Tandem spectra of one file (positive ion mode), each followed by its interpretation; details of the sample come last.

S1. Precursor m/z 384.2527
(384.2542, 25) <precursor>
(283.1686, 14) <C19H23O2+>
(230.9649, 5)
(228.7468, 4)
(201.9478, 4)
(187.0754, 5) <C12H11O2+>
(175.0762, 6) <C11H11O2+>
(161.0607, 4) <C10H9O2+>
(135.0442, 100) <C8H7O2+>
(131.0494, 9) <C9H7O+>
(100.0160, 3)
(86.0966, 29) <C5H12N+>
(81.0703, 5)
(55.9329, 4)
Annotation: [M+H]+ of C24H33NO3. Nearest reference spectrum guineensine, C(C=CCCCCCCC=Cc1ccc2c(c1)OCO2)=CC(=O)NCC(C)C; the fit is partial, so an isomer is as likely. Chain isomers are possible. Retention time: 439 s.

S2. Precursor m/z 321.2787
(321.2801, 54) <precursor>
(303.2302, 6)
(274.8555, 6)
(179.1435, 16) <C12H19O+>
(163.1488, 6) <C12H19+>
(161.1330, 6) <C12H17+>
(151.1122, 67) <C10H15O+>
(149.1331, 7) <C11H17+>
(147.1170, 18) <C11H15+>
(145.1018, 8) <C11H13+>
(135.1173, 28) <C10H15+>
(133.1013, 21) <C10H13+>
(131.0859, 7) <C10H11+>
(123.1170, 16) <C9H15+>
(123.0807, 6) <C8H11O+>
(121.1012, 41) <C9H13+>
(119.0858, 22) <C9H11+>
(113.0600, 45) <C6H9O2+>
(109.1016, 46) <C8H13+>
(107.0856, 35) <C8H11+>
(105.0702, 8) <C8H9+>
(97.1014, 19) <C7H13+>
(97.0650, 13) <C6H9O+>
(95.0857, 96) <C7H11+>
(95.0493, 8) <C6H7O+>
(93.0700, 44) <C7H9+>
(91.0544, 20) <C7H7+>
(87.0443, 59) <C4H7O2+>
(83.0860, 29) <C6H11+>
(81.0702, 100) <C6H9+>
(81.0337, 27) <C5H5O+>
(79.0545, 28) <C6H7+>
(69.0702, 54) <C5H9+>
(69.0338, 17) <C4H5O+>
(67.0547, 91) <C5H7+>
(55.0548, 26) <C4H7+>
Annotation: Composition C21H37O2+; not identified further. Confidence 0.99. Retention time: 442 s.

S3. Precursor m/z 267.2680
(267.2690, 22) <precursor>
(249.2581, 6) <C18H33+ loss of H2O>
(221.9061, 5)
(220.9068, 35)
(220.8854, 8)
(208.1754, 4)
(202.8945, 5)
(166.0732, 4)
(165.0155, 6)
(142.0214, 4)
(141.1276, 55) <C9H17O+>
(137.1326, 6) <C10H17+>
(123.1172, 35) <C9H15+>
(113.9640, 8)
(111.1172, 5) <C8H15+>
(109.1013, 23) <C8H13+>
(97.1012, 18) <C7H13+>
(95.0855, 53) <C7H11+>
(85.1017, 4)
(85.0653, 4) <C5H9O+>
(83.0858, 21) <C6H11+>
(83.0525, 4)
(81.0701, 64) <C6H9+>
(71.0859, 100) <C5H11+>
(69.0703, 30) <C5H9+>
(67.0548, 37) <C5H7+>
(62.8881, 3)
(58.0866, 3)
(57.0704, 83) <C4H9+>
(55.0549, 9) <C4H7+>
Annotation: Composition C18H35O+; not identified further. Likely class: Fatty Acyls. Confidence 1.00. Retention time: 448 s.

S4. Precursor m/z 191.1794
(191.1796, 100) <precursor>
(185.9291, 1)
(168.9463, 6)
(167.9773, 2)
(167.9635, 10)
(167.9508, 2)
(163.1480, 2)
(163.1122, 2)
(150.9360, 2)
(149.9529, 12)
(149.9418, 2)
(149.1328, 13) <C11H17+ loss of C3H6>
(136.1204, 2)
(135.1170, 44) <C10H15+ loss of C4H8>
(135.0803, 1)
(126.9723, 1)
(123.1170, 5) <C9H15+ loss of C5H8>
(121.1014, 59) <C9H13+ loss of C5H10>
(111.1177, 1)
(109.1014, 26) <C8H13+ loss of C6H10>
(107.0857, 25) <C8H11+ loss of C6H12>
(105.9631, 56)
(97.1014, 7) <C7H13+ loss of C7H10>
(95.0857, 46) <C7H11+ loss of C7H12>
(93.0700, 13) <C7H9+ loss of C7H14>
(83.0857, 7) <C6H11+>
(81.0702, 8) <C6H9+>
(79.0545, 2)
(69.0703, 15) <C5H9+>
(67.0546, 4) <C5H7+>
(57.0704, 1)
(55.0547, 4) <C4H7+>
Annotation: Composition C14H23+; not identified further. Confidence 0.99. Retention time: 448 s.

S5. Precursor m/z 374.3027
(374.3038, 100) <precursor>
(149.0964, 12) <C10H13O+>
(106.9258, 3)
(50.9743, 3)
Annotation: Composition C22H41NNaO2+; not identified further. This ion alone may not settle the call. Confidence 0.98. Retention time: 448 s.

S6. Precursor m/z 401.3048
(401.3048, 12) <precursor>
(355.3002, 6) <C25H39O+ loss of CH2O2>
(219.2350, 3)
(203.1436, 19) <C14H19O+>
(190.1569, 3)
(189.1270, 29) <C13H17O+>
(175.1121, 23) <C12H15O+>
(165.0915, 23) <C10H13O2+>
(161.1473, 3)
(153.0919, 6) <C9H13O2+>
(150.0998, 6)
(149.0964, 100) <C10H13O+>
(135.1165, 4)
(134.9167, 4)
(109.1014, 4) <C8H13+>
(95.0859, 6) <C7H11+>
(81.0700, 7) <C6H9+>
Annotation: Tentative composition C26H41O3+. Confidence 0.89. Retention time: 464 s.

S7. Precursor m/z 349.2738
(349.2741, 56) <precursor>
(326.1659, 7)
(321.2560, 6)
(318.2516, 8)
(317.2487, 61) <C21H33O2+ loss of CH4O>
(307.1329, 6)
(173.1311, 6)
(165.1278, 100) <C11H17O+>
(161.1337, 9) <C12H17+>
(149.1321, 5) <C11H17+>
(119.0860, 6) <C9H11+>
(109.0653, 8) <C7H9O+>
(107.0862, 5) <C8H11+>
(105.0701, 9) <C8H9+>
(99.0808, 7) <C6H11O+>
(98.0003, 5)
(95.0858, 8) <C7H11+>
(93.0700, 9) <C7H9+>
(89.9290, 4)
(81.0701, 9) <C6H9+>
(71.0860, 8) <C5H11+>
(69.0703, 8) <C5H9+>
(67.0551, 5) <C5H7+>
(57.0705, 7) <C4H9+>
Annotation: Composition C22H37O3+; not identified further. Confidence 0.99. Retention time: 466 s.

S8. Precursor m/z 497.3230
(315.2023, 5)
(273.2393, 5)
(229.0476, 6) <C6H14O7P+>
(173.0209, 17) <C3H10O6P+>
(155.0106, 100) <C3H8O5P+>
(110.0891, 4)
(98.9843, 41) <H4O4P+>
(97.1016, 5) <C7H13+>
(71.0858, 4) <C5H11+>
Annotation: Lipid LPG O-18:1 (C24H49O8P, [M+H]+); chains and positions are not fixed. Confidence 0.93. Retention time: 468 s.

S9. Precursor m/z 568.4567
(568.4603, 28) <precursor>
(380.1770, 6)
(369.3585, 11)
(368.3532, 100) <C23H46NO2+>
(355.8612, 6)
(346.1479, 6)
(311.2943, 65) <C20H39O2+>
(263.3187, 7)
(248.8697, 5)
(167.8781, 5)
(123.1170, 53) <C9H15+>
(102.0914, 44) <C5H12NO+>
(84.0812, 9) <C5H10N+>
(81.0702, 10) <C6H9+>
Annotation: Ion C33H62NO6+, likely [M+H]+ of C33H61NO6; structure open. Likely class: Fatty Acyls. Confidence 0.96. Retention time: 481 s.
Chance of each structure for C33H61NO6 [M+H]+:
- CCCCCCCCCCCCCCCCCC(=O)OCCN1C(C)(C)CC(OC(=O)CCC(=O)O)CC1(C)C (in silico), p=22%
- none of these, p=78%

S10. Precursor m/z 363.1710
(317.2484, 11)
(307.1091, 39) <C16H20O4P+ loss of C4H8>
(293.1042, 3)
(252.0505, 4)
(251.0469, 100) <C12H12O4P+>
(239.0585, 2)
(231.0530, 4)
(227.0589, 3)
(217.0378, 9)
(213.0424, 10)
(209.0473, 3)
(195.0692, 3)
(189.0060, 3)
(179.1432, 27) <C12H19O+>
(171.1639, 2)
(169.0156, 4)
(167.0009, 2)
(165.1277, 14) <C11H17O+>
(151.9370, 2)
(145.0160, 5)
(133.1014, 2)
(131.0713, 2)
(123.0808, 3)
(109.8671, 2)
(109.0649, 3)
(89.0602, 2)
(81.0701, 3)
(71.0860, 3)
(57.0704, 23) <C4H9+>
Annotation: Composition C20H28O4P+; not identified further. May be an in-source fragment. Confidence 0.96. Retention time: 482 s.

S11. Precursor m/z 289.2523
(289.2527, 100) <precursor>
(272.2455, 5)
(271.2422, 65) <C20H31+ loss of H2O>
(267.0589, 8)
(231.2115, 8) <C17H27+ loss of C3H6O>
(219.1737, 5) <C15H23O+ loss of C5H10>
(217.1968, 4)
(215.1796, 26) <C16H23+ loss of C4H10O>
(201.1644, 10) <C15H21+ loss of C5H12O>
(187.1490, 16) <C14H19+>
(177.1646, 6) <C13H21+>
(175.1488, 16) <C13H19+>
(173.1327, 7) <C13H17+>
(171.0148, 5)
(165.1275, 5) <C11H17O+>
(163.1486, 19) <C12H19+>
(161.1330, 18) <C12H17+>
(159.1170, 8) <C12H15+>
(149.1328, 19) <C11H17+>
(147.1171, 6) <C11H15+>
(145.1018, 6) <C11H13+>
(135.1169, 18) <C10H15+>
(133.1017, 6) <C10H13+>
(123.1168, 17) <C9H15+>
(121.1011, 18) <C9H13+>
(119.0856, 5) <C9H11+>
(109.1015, 22) <C8H13+>
(107.0858, 23) <C8H11+>
(105.0697, 5) <C8H9+>
(95.0858, 23) <C7H11+>
(93.0700, 7) <C7H9+>
(91.8687, 5)
(90.9770, 8)
(83.0857, 5) <C6H11+>
(81.0702, 16) <C6H9+>
(69.0703, 6) <C5H9+>
Annotation: Composition C20H33O+; not identified further. Likely class: Prenol lipids. Confidence 1.00. Retention time: 484 s.

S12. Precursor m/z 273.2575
(273.2578, 100) <precursor>
(255.2108, 3)
(231.2115, 2) <C17H27+ loss of C3H6>
(218.8687, 4)
(217.1955, 26) <C16H25+ loss of C4H8>
(203.1796, 26) <C15H23+ loss of C5H10>
(191.1792, 5) <C14H23+ loss of C6H10>
(189.1638, 10) <C14H21+ loss of C6H12>
(177.1644, 17) <C13H21+ loss of C7H12>
(175.1478, 10) <C13H19+ loss of C7H14>
(163.1486, 29) <C12H19+>
(161.1328, 18) <C12H17+>
(151.1488, 5) <C11H19+>
(149.1330, 32) <C11H17+>
(147.1170, 10) <C11H15+>
(142.1496, 2)
(137.1327, 14) <C10H17+>
(135.1171, 14) <C10H15+>
(133.1015, 9) <C10H13+>
(124.1209, 3)
(123.1172, 39) <C9H15+>
(121.1013, 15) <C9H13+>
(119.0859, 4) <C9H11+>
(111.1171, 3) <C8H15+>
(109.1014, 23) <C8H13+>
(107.0855, 22) <C8H11+>
(106.0872, 3)
(97.1014, 4) <C7H13+>
(95.0856, 31) <C7H11+>
(93.0703, 14) <C7H9+>
(83.0856, 4) <C6H11+>
(81.0702, 26) <C6H9+>
(69.0703, 13) <C5H9+>
(67.0548, 4) <C5H7+>
(57.0704, 5) <C4H9+>
(55.0547, 3) <C4H7+>
Annotation: Composition C20H33+; not identified further. Confidence 1.00. Retention time: 491 s.

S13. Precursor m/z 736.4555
(668.6669, 5)
(639.3273, 5)
(473.8506, 7)
(310.8376, 4)
(309.0930, 5)
(308.0912, 81)
(303.1006, 5)
(272.7102, 5)
(233.0599, 24)
(179.0489, 100)
(166.0956, 5)
(165.0914, 95) <C10H13O2+>
(162.0225, 46) <C5H8NO3S+>
(144.0122, 6) <C5H6NO2S+>
(116.0170, 4) <C4H6NOS+>
(76.0218, 47) <C2H6NS+>
Annotation: Ion C39H66N3O8S+, likely [M+H]+ of C39H65N3O8S; structure open. Confidence 0.96. Retention time: 491 s.

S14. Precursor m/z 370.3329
(354.7111, 3)
(315.8469, 3)
(135.1165, 3)
(132.1021, 83) <C6H14NO2+>
(95.0857, 5) <C7H11+>
(86.0966, 100) <C5H12N+>
(81.0701, 4)
(80.9481, 4)
(78.0373, 11)
(72.0813, 3)
(71.0861, 4) <C5H11+>
(69.0702, 2)
(51.9352, 2)
Annotation: Ion C22H44NO3+, likely [M+H]+ of C22H43NO3; structure open. Confidence 0.99. Retention time: 493 s.
Chance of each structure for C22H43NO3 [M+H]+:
- Leu-C16:0, CCCCCCCCCCCCCCCC(=O)NC(CC(C)C)C(=O)O, p=30%
- N-Palmitoyl isoleucine, CCCCCCCCCCCCCCCC(=O)NC(C(=O)O)C(C)CC, p=9%
- none of these, p=61%

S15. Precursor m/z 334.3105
(334.3111, 100) <precursor>
(166.1243, 1)
(142.1231, 1) <C8H16NO+>
(135.1173, 2) <C10H15+>
(128.1077, 2) <C7H14NO+>
(123.1167, 2) <C9H15+>
(121.1016, 3) <C9H13+>
(110.9863, 1)
(109.1014, 9) <C8H13+>
(107.0855, 2) <C8H11+>
(98.0605, 2) <C5H8NO+>
(97.1013, 1) <C7H13+>
(95.0859, 12) <C7H11+>
(93.0702, 2) <C7H9+>
(83.0857, 3) <C6H11+>
(81.0703, 12) <C6H9+>
(81.0337, 1) <C5H5O+>
(79.0547, 2) <C6H7+>
(74.0967, 2) <C4H12N+>
(72.0811, 2) <C4H10N+>
(69.0703, 8) <C5H9+>
(67.0547, 9) <C5H7+>
(57.0705, 17) <C4H9+>
(55.0547, 6) <C4H7+>
Annotation: Composition C22H40NO+; not identified further. Likely class: Fatty Acyls. Confidence 1.00. Retention time: 503 s.

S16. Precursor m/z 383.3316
(383.3313, 100) <precursor>
(365.3193, 10) <C27H41+ loss of H2O>
(220.8796, 5)
(199.1516, 5)
(187.0423, 5)
(176.9843, 5)
(163.1127, 5) <C11H15O+>
(157.1018, 24) <C12H13+>
(149.1326, 5) <C11H17+>
(133.1013, 24) <C10H13+>
(123.1166, 5) <C9H15+>
(121.1013, 11) <C9H13+>
(109.1014, 21) <C8H13+>
(107.0858, 9) <C8H11+>
(105.0703, 7) <C8H9+>
(97.1015, 10) <C7H13+>
(95.0858, 26) <C7H11+>
(83.0862, 8) <C6H11+>
(81.0704, 5) <C6H9+>
(71.0859, 5) <C5H11+>
(69.0703, 9) <C5H9+>
(57.0705, 7) <C4H9+>
Annotation: Composition C27H43O+; not identified further. Likely class: Steroids and steroid derivatives. Confidence 1.00. Retention time: 506 s.

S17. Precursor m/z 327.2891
(299.2587, 53) <C18H35O3+ loss of C2H4>
(281.2475, 18) <C18H33O2+ loss of C2H6O>
(263.2372, 31) <C18H31O+ loss of C2H8O2>
(253.2530, 26) <C17H33O+ loss of C3H6O2>
(245.2268, 44) <C18H29+ loss of C2H10O3>
(235.2425, 11) <C17H31+ loss of C3H8O3>
(179.1434, 13) <C12H19O+>
(175.1486, 13) <C13H19+>
(165.1277, 12) <C11H17O+>
(163.1487, 13) <C12H19+>
(161.1331, 20) <C12H17+>
(151.1125, 13) <C10H15O+>
(149.1328, 12) <C11H17+>
(147.1172, 22) <C11H15+>
(141.1275, 93) <C9H17O+>
(137.1328, 13) <C10H17+>
(135.1172, 16) <C10H15+>
(133.1016, 25) <C10H13+>
(125.1326, 13) <C9H17+>
(123.1170, 45) <C9H15+>
(121.1015, 15) <C9H13+>
(119.0857, 16) <C9H11+>
(111.1171, 39) <C8H15+>
(109.1014, 46) <C8H13+>
(107.0858, 29) <C8H11+>
(105.0702, 11) <C8H9+>
(97.1014, 82) <C7H13+>
(95.0858, 63) <C7H11+>
(93.0701, 10) <C7H9+>
(83.0858, 76) <C6H11+>
(81.0702, 100) <C6H9+>
(71.0860, 99) <C5H11+>
(69.0703, 71) <C5H9+>
(67.0547, 40) <C5H7+>
(57.0705, 96) <C4H9+>
(55.0548, 22) <C4H7+>
Annotation: Composition C20H39O3+; not identified further. Confidence 1.00. Retention time: 508 s.

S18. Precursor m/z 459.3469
(442.3442, 5)
(441.3365, 3)
(414.3491, 7)
(413.3416, 6) <C28H45O2+ loss of CH2O2>
(231.1384, 4)
(219.1387, 3)
(217.1231, 2)
(205.1229, 15) <C13H17O2+>
(203.1067, 6) <C13H15O2+>
(201.1280, 3)
(199.1121, 3)
(191.1070, 6) <C12H15O2+>
(189.1278, 2)
(177.0914, 5) <C11H13O2+>
(175.1121, 2)
(166.0949, 4)
(165.0914, 100) <C10H13O2+>
(164.0836, 12) <C10H12O2+•>
(163.1121, 4)
(149.0964, 7) <C10H13O+>
(121.1015, 2)
(111.1170, 3)
(109.1013, 4) <C8H13+>
(97.1015, 4) <C7H13+>
(95.0857, 5) <C7H11+>
(83.0859, 5) <C6H11+>
(81.0702, 5) <C6H9+>
(69.0703, 7) <C5H9+>
(57.0703, 2)
Annotation: Composition C29H47O4+; not identified further. Confidence 1.00. Retention time: 508 s.

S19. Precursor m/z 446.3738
(429.3686, 15)
(428.3658, 100) <C27H46N3O+ loss of H2O>
(335.0453, 3)
(214.0956, 3)
(205.1220, 15) <C13H17O2+>
(166.0947, 5)
(165.0913, 98) <C10H13O2+>
(164.0836, 49) <C10H12O2+•>
(158.8283, 3)
(97.1010, 2)
(89.0599, 3)
(83.0859, 4)
Annotation: Ion C27H48N3O2+; neutral C27H47N3O2, RDBE 6; structure open. Retention time: 526 s.

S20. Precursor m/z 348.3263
(348.3268, 100) <precursor>
(114.9293, 2)
(112.0761, 17) <C6H10NO+>
(95.0857, 4) <C7H11+>
(86.0967, 18) <C5H12N+>
(84.0811, 3) <C5H10N+>
(73.1052, 3)
(69.0703, 5) <C5H9+>
(55.0183, 2) <C3H3O+>
Annotation: Composition C23H42NO+; not identified further. Likely class: Piperidines. Confidence 1.00. Retention time: 538 s.

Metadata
Organism or sample type: Homo sapiens
Mass spectrometer: Q Exactive
Run details: method: C18 RP-UHPLC Q Exactive positive; material: feces
Project: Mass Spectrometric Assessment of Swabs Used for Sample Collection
